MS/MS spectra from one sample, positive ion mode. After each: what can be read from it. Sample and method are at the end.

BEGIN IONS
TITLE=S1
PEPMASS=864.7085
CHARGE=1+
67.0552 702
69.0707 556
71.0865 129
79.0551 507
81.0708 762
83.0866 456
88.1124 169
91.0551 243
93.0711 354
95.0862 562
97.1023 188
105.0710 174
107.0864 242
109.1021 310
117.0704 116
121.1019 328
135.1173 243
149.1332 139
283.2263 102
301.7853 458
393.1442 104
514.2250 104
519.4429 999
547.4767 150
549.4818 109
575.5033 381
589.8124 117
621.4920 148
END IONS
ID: Tentative composition C55H94NO6+. RT 8.9 min. Collision energy 40.
Peak formulas, by exact mass: 67.0552 C5H7+ | 69.0707 C5H9+ | 71.0865 C5H11+ | 79.0551 C6H7+ | 81.0708 C6H9+ | 83.0866 C6H11+ | 91.0551 C7H7+ | 93.0711 C7H9+ | 95.0862 C7H11+ | 97.1023 C7H13+ | 105.0710 C8H9+ | 107.0864 C8H11+ | 109.1021 C8H13+ | 117.0704 C9H9+ | 121.1019 C9H13+ | 135.1173 C10H15+ | 149.1332 C11H17+ | 519.4429 C33H59O4+ | 547.4767 C35H63O4+ | 621.4920 C41H65O4+

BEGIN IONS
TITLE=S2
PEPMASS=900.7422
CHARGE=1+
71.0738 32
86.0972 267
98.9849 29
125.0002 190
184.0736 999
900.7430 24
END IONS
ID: [M+H]+ of PC 44:1, C52H102NO8P (rule-based lipid annotation). RT 8.8 min. Collision energy 40.
Peak formulas, by exact mass: 86.0972 C5H12N+ | 125.0002 C2H6O4P+ | 184.0736 C5H15NO4P+ | 900.7430 C52H103NO8P+ (precursor)

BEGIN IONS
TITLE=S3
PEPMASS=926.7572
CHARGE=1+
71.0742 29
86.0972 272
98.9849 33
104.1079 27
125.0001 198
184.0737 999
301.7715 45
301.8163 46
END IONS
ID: PC 46:2, C54H104NO8P, [M+H]+; phosphatidylcholine by its class-specific fragments. RT 8.9 min. Collision energy 40.
Peak formulas, by exact mass: 86.0972 C5H12N+ | 125.0001 C2H6O4P+ | 184.0737 C5H15NO4P+

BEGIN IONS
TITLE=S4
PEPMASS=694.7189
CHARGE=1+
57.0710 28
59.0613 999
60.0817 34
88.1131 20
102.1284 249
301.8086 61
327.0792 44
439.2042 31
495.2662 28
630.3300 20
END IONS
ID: Unassigned. RT 9.0 min. Collision energy 40.

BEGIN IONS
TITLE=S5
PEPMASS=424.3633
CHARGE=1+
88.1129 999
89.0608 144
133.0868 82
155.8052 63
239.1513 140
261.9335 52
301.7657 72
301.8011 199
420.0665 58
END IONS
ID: The ion is C22H50NO6+. Likely class: Organooxygen compounds. RT 9.0 min. Collision energy 40.
Peak formulas, by exact mass: 239.1513 C10H23O6+ loss of C12H27N

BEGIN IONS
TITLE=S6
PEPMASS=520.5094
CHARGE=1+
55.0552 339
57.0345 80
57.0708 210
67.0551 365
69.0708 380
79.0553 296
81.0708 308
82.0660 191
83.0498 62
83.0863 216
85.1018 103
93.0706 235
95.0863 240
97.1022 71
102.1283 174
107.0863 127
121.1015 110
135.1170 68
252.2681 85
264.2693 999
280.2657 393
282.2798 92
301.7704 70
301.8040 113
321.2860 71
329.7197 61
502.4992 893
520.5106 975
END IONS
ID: The ion is C34H66NO2+. RT 8.8 min. Collision energy 40.
Peak formulas, by exact mass: 55.0552 C4H7+ | 57.0345 C3H5O+ | 57.0708 C4H9+ | 67.0551 C5H7+ | 69.0708 C5H9+ | 79.0553 C6H7+ | 81.0708 C6H9+ | 82.0660 C5H8N+ | 83.0498 C5H7O+ | 83.0863 C6H11+ | 85.1018 C6H13+ | 93.0706 C7H9+ | 95.0863 C7H11+ | 97.1022 C7H13+ | 102.1283 C6H16N+ | 107.0863 C8H11+ | 121.1015 C9H13+ | 135.1170 C10H15+ | 264.2693 C18H34N+ | 280.2657 C18H34NO+ | 520.5106 C34H66NO2+ (precursor)

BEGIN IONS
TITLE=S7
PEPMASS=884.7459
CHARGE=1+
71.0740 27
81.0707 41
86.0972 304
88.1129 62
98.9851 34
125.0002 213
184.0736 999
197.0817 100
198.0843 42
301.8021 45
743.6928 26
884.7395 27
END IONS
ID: ether phosphatidylcholine; PC O-44:2; C52H102NO7P; [M+H]+. RT 9.1 min. Collision energy 40.
Peak formulas, by exact mass: 81.0707 C6H9+ | 86.0972 C5H12N+ | 88.1129 C5H14N+ | 125.0002 C2H6O4P+ | 184.0736 C5H15NO4P+ | 197.0817 C10H13O4+

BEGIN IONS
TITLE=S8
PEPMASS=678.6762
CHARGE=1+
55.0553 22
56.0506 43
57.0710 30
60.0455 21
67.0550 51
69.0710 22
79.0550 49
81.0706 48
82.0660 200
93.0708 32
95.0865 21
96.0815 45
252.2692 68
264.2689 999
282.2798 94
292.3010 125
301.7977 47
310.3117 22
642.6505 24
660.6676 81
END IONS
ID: Lipid: Cer 18:1;O2/26:0 (C44H87NO3, [M+H]+). RT 9.0 min. Collision energy 40.
Peak formulas, by exact mass: 56.0506 C3H6N+ | 67.0550 C5H7+ | 79.0550 C6H7+ | 81.0706 C6H9+ | 82.0660 C5H8N+ | 96.0815 C6H10N+ | 252.2692 C17H34N+ | 292.3010 C20H38N+ | 660.6676 C44H86NO2+ loss of H2O

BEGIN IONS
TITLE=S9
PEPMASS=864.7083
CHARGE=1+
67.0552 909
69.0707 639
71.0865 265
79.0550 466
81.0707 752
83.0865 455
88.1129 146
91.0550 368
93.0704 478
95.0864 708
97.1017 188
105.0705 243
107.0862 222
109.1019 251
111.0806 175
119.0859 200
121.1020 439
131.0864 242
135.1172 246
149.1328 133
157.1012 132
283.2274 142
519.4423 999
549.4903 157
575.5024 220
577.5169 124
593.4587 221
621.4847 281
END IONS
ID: Tentative composition C55H94NO6+. RT 9.0 min. Collision energy 40.
Peak formulas, by exact mass: 67.0552 C5H7+ | 69.0707 C5H9+ | 71.0865 C5H11+ | 79.0550 C6H7+ | 81.0707 C6H9+ | 83.0865 C6H11+ | 91.0550 C7H7+ | 93.0704 C7H9+ | 95.0864 C7H11+ | 97.1017 C7H13+ | 105.0705 C8H9+ | 107.0862 C8H11+ | 109.1019 C8H13+ | 111.0806 C7H11O+ | 119.0859 C9H11+ | 121.1020 C9H13+ | 131.0864 C10H11+ | 135.1172 C10H15+ | 149.1328 C11H17+ | 157.1012 C12H13+ | 519.4423 C33H59O4+ | 549.4903 C35H65O4+ | 593.4587 C39H61O4+

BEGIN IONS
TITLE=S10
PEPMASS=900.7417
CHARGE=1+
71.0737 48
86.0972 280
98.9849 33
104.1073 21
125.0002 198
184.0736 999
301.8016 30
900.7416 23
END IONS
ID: phosphatidylcholine; PC 44:1; C52H102NO8P; [M+H]+. RT 8.9 min. Collision energy 40.
Peak formulas, by exact mass: 86.0972 C5H12N+ | 125.0002 C2H6O4P+ | 184.0736 C5H15NO4P+ | 900.7416 C52H103NO8P+ (precursor)

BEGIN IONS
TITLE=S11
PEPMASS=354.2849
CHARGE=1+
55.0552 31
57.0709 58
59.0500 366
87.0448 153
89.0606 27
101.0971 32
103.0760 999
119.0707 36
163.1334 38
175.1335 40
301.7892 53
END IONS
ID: Likely formula C17H36O6 ([M+NH4]+, ion C17H40NO6+). Likely class: Organooxygen compounds. RT 9.0 min. Collision energy 40.
Peak formulas, by exact mass: 57.0709 C4H9+ | 59.0500 C3H7O+ | 87.0448 C4H7O2+ | 103.0760 C5H11O2+ | 175.1335 C9H19O3+ loss of C8H21NO3
Candidates for C17H36O6 [M+NH4]+, with the chance of each: 38% CCCCOCCOCCOCOCCOCCOCCCC | 62% other

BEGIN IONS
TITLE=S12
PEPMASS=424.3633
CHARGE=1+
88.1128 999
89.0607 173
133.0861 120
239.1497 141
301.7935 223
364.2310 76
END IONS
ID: The ion is C22H50NO6+. Likely class: Organooxygen compounds. RT 9.0 min. Collision energy 40.
Peak formulas, by exact mass: 239.1497 C10H23O6+ loss of C12H27N

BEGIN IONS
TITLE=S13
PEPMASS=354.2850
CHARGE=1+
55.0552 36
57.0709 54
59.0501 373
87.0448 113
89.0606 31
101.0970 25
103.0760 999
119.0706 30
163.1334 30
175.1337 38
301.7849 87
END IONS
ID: Likely formula C17H36O6 ([M+NH4]+, ion C17H40NO6+). Likely class: Organooxygen compounds. RT 9.0 min. Collision energy 40.
Peak formulas, by exact mass: 57.0709 C4H9+ | 59.0501 C3H7O+ | 87.0448 C4H7O2+ | 103.0760 C5H11O2+
Candidates for C17H36O6 [M+NH4]+, with the chance of each: 38% CCCCOCCOCCOCOCCOCCOCCCC | 62% other

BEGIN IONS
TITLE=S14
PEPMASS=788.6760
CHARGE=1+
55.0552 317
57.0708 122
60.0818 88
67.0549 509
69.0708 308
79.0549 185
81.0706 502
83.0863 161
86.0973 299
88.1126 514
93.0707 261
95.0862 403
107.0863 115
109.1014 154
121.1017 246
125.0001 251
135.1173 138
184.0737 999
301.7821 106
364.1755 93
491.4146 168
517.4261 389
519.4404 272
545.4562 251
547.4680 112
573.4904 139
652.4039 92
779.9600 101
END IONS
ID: Formula only (level 4): ion C49H90NO6+; adduct uncertain. RT 8.9 min. Collision energy 40.
Peak formulas, by exact mass: 55.0552 C4H7+ | 57.0708 C4H9+ | 60.0818 C3H10N+ | 67.0549 C5H7+ | 69.0708 C5H9+ | 79.0549 C6H7+ | 81.0706 C6H9+ | 83.0863 C6H11+ | 86.0973 C5H12N+ | 88.1126 C5H14N+ | 93.0707 C7H9+ | 95.0862 C7H11+ | 107.0863 C8H11+ | 109.1014 C8H13+ | 121.1017 C9H13+ | 135.1173 C10H15+ | 184.0737 C9H12O4+• | 573.4904 C37H65O4+

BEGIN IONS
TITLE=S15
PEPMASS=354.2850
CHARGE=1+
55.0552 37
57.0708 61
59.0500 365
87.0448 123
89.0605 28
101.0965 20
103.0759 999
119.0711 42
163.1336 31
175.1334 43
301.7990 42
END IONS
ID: Likely formula C17H36O6 ([M+NH4]+, ion C17H40NO6+). Likely class: Organooxygen compounds. RT 8.9 min. Collision energy 40.
Peak formulas, by exact mass: 57.0708 C4H9+ | 59.0500 C3H7O+ | 87.0448 C4H7O2+ | 103.0759 C5H11O2+ | 119.0711 C5H11O3+ | 175.1334 C9H19O3+ loss of C8H21NO3
Candidates for C17H36O6 [M+NH4]+, with the chance of each: 38% CCCCOCCOCCOCOCCOCCOCCCC | 62% other

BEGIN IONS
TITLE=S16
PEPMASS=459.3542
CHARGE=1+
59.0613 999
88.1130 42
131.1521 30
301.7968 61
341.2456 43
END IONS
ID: No confident match or formula. RT 9.0 min. Collision energy 40.

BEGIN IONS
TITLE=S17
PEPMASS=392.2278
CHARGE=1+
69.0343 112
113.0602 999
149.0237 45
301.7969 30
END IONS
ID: Likely formula C18H30O8 ([M+NH4]+, ion C18H34NO8+). RT 8.9 min. Collision energy 40.
Peak formulas, by exact mass: 69.0343 C4H5O+ | 113.0602 C6H9O2+ | 149.0237 C8H5O3+
Candidates for C18H30O8 [M+NH4]+, with the chance of each: 53% C=C(C)C(=O)OCCOCCOCCOCCOCCOC(=O)C(=C)C | 47% other

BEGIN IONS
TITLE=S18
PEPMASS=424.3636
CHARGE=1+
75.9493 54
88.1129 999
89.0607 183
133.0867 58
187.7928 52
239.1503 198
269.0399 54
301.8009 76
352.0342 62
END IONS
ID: The ion is C22H50NO6+. Likely class: Organooxygen compounds. RT 8.8 min. Collision energy 40.
Peak formulas, by exact mass: 239.1503 C10H23O6+ loss of C12H27N

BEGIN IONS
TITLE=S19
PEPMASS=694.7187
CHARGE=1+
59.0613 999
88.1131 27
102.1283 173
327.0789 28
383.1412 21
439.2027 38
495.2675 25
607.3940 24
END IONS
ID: Not annotated. RT 9.0 min. Collision energy 40.

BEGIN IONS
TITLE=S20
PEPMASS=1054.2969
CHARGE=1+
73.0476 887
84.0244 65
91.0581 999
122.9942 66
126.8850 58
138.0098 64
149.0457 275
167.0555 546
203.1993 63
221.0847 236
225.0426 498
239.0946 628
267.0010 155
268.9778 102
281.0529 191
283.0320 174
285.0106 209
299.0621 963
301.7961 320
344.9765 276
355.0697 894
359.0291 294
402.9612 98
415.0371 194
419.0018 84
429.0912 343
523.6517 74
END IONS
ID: Unassigned. RT 9.0 min. Collision energy 40.

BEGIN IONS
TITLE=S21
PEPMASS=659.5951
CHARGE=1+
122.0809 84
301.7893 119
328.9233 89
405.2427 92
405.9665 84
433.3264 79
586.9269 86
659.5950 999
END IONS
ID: Unassigned. RT 8.9 min. Collision energy 40.

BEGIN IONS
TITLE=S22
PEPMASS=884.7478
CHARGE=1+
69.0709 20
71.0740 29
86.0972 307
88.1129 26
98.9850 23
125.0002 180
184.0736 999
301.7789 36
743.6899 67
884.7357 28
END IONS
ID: Level 3: PC O-44:2 | C52H102NO7P | [M+H]+. RT 8.9 min. Collision energy 40.
Peak formulas, by exact mass: 86.0972 C5H12N+ | 125.0002 C2H6O4P+ | 184.0736 C5H15NO4P+

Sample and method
Organism or sample type: Homo sapiens
Instrument: Thermo Q Exactive HF hybrid Orbitrap
Sample metadata: treatment: mock infection (DMEM only); strain: A549; material: A549 cells; time: 4 days
Title: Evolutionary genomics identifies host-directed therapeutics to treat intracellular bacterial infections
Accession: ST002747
